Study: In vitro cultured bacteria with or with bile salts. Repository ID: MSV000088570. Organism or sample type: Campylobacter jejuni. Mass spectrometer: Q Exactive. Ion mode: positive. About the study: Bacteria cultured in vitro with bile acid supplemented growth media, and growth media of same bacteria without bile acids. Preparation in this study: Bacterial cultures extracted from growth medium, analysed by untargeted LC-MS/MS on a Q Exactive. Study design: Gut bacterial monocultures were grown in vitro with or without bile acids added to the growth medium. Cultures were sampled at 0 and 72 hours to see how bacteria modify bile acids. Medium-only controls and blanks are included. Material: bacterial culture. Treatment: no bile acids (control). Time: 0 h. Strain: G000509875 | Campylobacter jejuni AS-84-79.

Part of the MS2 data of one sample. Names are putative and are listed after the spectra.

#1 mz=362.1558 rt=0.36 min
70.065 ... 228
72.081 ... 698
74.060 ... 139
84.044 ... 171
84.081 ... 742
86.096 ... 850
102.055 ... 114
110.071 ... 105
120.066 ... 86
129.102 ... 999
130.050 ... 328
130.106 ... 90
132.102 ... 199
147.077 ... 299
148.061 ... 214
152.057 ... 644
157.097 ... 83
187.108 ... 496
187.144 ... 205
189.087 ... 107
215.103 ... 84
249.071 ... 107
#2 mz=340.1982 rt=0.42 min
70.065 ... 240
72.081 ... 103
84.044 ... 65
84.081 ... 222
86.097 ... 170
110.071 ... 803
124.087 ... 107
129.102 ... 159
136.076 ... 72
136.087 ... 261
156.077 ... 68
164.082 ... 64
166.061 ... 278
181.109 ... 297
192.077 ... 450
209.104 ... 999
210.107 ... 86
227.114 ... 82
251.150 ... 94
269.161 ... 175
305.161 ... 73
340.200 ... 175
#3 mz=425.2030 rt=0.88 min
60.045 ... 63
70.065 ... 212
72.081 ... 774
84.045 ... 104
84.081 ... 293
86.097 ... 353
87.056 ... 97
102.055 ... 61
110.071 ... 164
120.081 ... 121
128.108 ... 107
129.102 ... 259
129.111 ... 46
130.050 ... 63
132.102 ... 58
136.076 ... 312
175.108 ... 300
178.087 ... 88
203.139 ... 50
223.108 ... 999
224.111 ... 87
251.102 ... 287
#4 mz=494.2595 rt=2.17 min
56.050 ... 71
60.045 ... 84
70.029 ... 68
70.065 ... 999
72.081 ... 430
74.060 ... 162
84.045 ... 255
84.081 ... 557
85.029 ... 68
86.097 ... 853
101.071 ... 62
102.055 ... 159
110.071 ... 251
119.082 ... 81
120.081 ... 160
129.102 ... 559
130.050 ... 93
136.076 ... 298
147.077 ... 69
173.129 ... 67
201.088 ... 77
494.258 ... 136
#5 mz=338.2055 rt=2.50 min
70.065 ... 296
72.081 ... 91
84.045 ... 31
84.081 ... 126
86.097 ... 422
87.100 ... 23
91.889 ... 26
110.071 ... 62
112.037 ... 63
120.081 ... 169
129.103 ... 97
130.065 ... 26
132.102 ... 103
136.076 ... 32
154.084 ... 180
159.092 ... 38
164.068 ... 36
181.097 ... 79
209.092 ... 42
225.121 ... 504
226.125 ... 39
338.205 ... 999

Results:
1 (362.1558): Likely formula C14H23N3O8 ([M+H]+, ion C14H24N3O8+).
Peak assignments: 249.071: C8H13N2O7+ (C6H11NO lost); 215.103: C9H15N2O4+ (C5H9NO4 lost); 189.087: C7H13N2O4+ (C7H11NO4 lost); 187.144: C9H19N2O2+ (C5H5NO6 lost); 187.108: C8H15N2O3+ (C6H9NO5 lost); 157.097: C7H13N2O2+; 148.061: C5H10NO4+; 147.077: C5H11N2O3+; 132.102: C6H14NO2+; 130.050: C5H8NO3+; 129.102: C6H13N2O+; 120.066: C4H10NO3+; 110.071: C5H8N3+; 102.055: C4H8NO2+; 86.096: C5H12N+; 84.081: C5H10N+; 84.044: C4H6NO+; 74.060: C3H8NO+; 72.081: C4H10N+; 70.065: C4H8N+
2 (340.1982): Likely formula C15H25N5O4 ([M+H]+, ion C15H26N5O4+). Class: Polypeptides.
Possible structures for C15H25N5O4 [M+H]+ (probability): CCC(C)C(NC(=O)C(Cc1cnc[nH]1)NC(=O)C(C)N)C(=O)O, p=0.14; CC(C)CC(NC(=O)C(Cc1cnc[nH]1)NC(=O)C(C)N)C(=O)O, p=0.13; something else, p=0.73
Peak assignments: 340.200: C15H26N5O4+ precursor; 305.161: C15H21N4O3+ (H2O + NH3 lost); 269.161: C12H21N4O3+ (C3H5NO lost); 251.150: C12H19N4O2+ (C3H7NO2 lost); 227.114: C9H15N4O3+ (C6H11NO lost); 209.104: C9H13N4O2+ (C6H13NO2 lost); 192.077: C9H10N3O2+ (C6H16N2O2 lost); 181.109: C8H13N4O+ (C7H13NO3 lost); 166.061: C7H8N3O2+ (C8H18N2O2 lost); 164.082: C8H10N3O+ (C7H16N2O3 lost); 156.077: C6H10N3O2+ (C9H16N2O2 lost); 136.087: C7H10N3+; 136.076: C8H10NO+; 129.102: C6H13N2O+; 124.087: C6H10N3+; 110.071: C5H8N3+; 86.097: C5H12N+; 84.081: C5H10N+; 84.044: C4H6NO+; 72.081: C4H10N+; 70.065: C4H8N+
3 (425.2030): Likely formula C19H28N4O7 ([M+H]+, ion C19H29N4O7+). Class: Polypeptides.
Possible structures for C19H28N4O7 [M+H]+ (probability): CC(C)C(NC(=O)C(Cc1ccc(O)cc1)NC(=O)C(N)CO)C(=O)NCC(=O)O (in silico), p=0.20; something else, p=0.80
Peak assignments: 251.102: C12H15N2O4+ (C7H14N2O3 lost); 223.108: C11H15N2O3+; 203.139: C9H19N2O3+; 178.087: C10H12NO2+; 175.108: C7H15N2O3+; 136.076: C8H10NO+; 132.102: C6H14NO2+; 130.050: C5H8NO3+; 129.102: C6H13N2O+; 128.108: C7H14NO+; 120.081: C8H10N+; 110.071: C5H8N3+; 102.055: C4H8NO2+; 87.056: C3H7N2O+; 86.097: C5H12N+; 84.081: C5H10N+; 84.045: C4H6NO+; 72.081: C4H10N+; 70.065: C4H8N+; 60.045: C2H6NO+
4 (494.2595): Likely formula C21H37N5O7 ([M+Na]+, ion C21H37N5NaO7+). Class: Polypeptides. Another ion of the same compound would help confirm this.
Peak assignments: 494.258: C21H37N5NaO7+ precursor; 201.088: C8H13N2O4+; 173.129: C8H17N2O2+; 147.077: C5H11N2O3+; 136.076: C8H10NO+; 130.050: C5H8NO3+; 129.102: C6H13N2O+; 120.081: C8H10N+; 119.082: C4H11N2O2+; 110.071: C5H8N3+; 102.055: C4H8NO2+; 101.071: C4H9N2O+; 86.097: C5H12N+; 85.029: C4H5O2+; 84.081: C5H10N+; 84.045: C4H6NO+; 74.060: C3H8NO+; 72.081: C4H10N+; 70.065: C4H8N+; 70.029: C3H4NO+; 60.045: C2H6NO+; 56.050: C3H6N+
5 (338.2055): Likely formula C15H29N3O4 ([M+Na]+, ion C15H29N3NaO4+).
Peak assignments: 338.205: C15H29N3NaO4+ precursor; 225.121: C9H18N2NaO3+ (C6H11NO lost); 181.097: C9H13N2O2+ (C6H16NNaO2 lost); 164.068: C7H11NNaO2+ (C8H18N2O2 lost); 159.092: C10H11N2+ (C5H18NNaO4 lost); 154.084: C6H13NNaO2+ (C9H16N2O2 lost); 136.076: C8H10NO+; 132.102: C6H14NO2+; 130.065: C9H8N+; 129.103: C6H13N2O+; 120.081: C8H10N+; 112.037: C3H7NNaO2+; 110.071: C5H8N3+; 86.097: C5H12N+; 84.081: C5H10N+; 84.045: C4H6NO+; 72.081: C4H10N+; 70.065: C4H8N+
